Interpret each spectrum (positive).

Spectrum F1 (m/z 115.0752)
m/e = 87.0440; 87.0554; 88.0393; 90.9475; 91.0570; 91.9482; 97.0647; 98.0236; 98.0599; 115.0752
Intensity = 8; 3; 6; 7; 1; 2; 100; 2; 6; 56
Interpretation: Likely formula C6H10O2 ([M+H]+, ion C6H11O2+). (p = 0.91). Observed at 1.4 min.
Peaks: m/z 87.0440 C4H7O2+; m/z 97.0647 C6H9O+; m/z 115.0752 C6H11O2+ (precursor)

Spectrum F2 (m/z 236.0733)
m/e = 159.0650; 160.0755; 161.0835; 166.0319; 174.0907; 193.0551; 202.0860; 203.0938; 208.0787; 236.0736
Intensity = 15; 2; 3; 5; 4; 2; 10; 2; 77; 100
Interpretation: Likely formula C12H13NO2S ([M+H]+, ion C12H14NO2S+). Likely class: Benzothiazines. (p = 0.75). Observed at 4.2 min.
Peaks: m/z 166.0319 C8H8NOS+; m/z 174.0907 C11H12NO+; m/z 202.0860 C12H12NO2+; m/z 208.0787 C11H14NOS+; m/z 236.0736 C12H14NO2S+ (precursor)

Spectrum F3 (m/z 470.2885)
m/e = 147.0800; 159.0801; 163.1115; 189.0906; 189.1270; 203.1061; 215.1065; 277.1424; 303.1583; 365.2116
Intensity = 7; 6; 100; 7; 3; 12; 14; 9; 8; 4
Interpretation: Composition C28H40NO5+; not identified further. (p = 0.99). Observed at 5.2 min.
Peaks: m/z 147.0800 C10H11O+; m/z 159.0801 C11H11O+; m/z 163.1115 C11H15O+; m/z 189.0906 C12H13O2+; m/z 203.1061 C13H15O2+; m/z 215.1065 C14H15O2+; m/z 277.1424 C16H21O4+; m/z 303.1583 C18H23O4+

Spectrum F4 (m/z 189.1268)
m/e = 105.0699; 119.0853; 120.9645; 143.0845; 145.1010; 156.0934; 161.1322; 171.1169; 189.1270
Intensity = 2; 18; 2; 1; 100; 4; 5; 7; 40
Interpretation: Composition C13H17O+; not identified further. (p = 0.99). Observed at 5.8 min.
Peaks: m/z 119.0853 C9H11+; m/z 145.1010 C11H13+; m/z 161.1322 C12H17+; m/z 171.1169 C13H15+; m/z 189.1270 C13H17O+ (precursor)

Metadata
Species: Homo sapiens
Instrument: Q Exactive
Run details: method: C18 reverse phase, ESI positive, Q Exactive; extract: methanol-water (1:1); clinical group: no disease reported; material: tooth powder
Project: phase2 1000 teeth
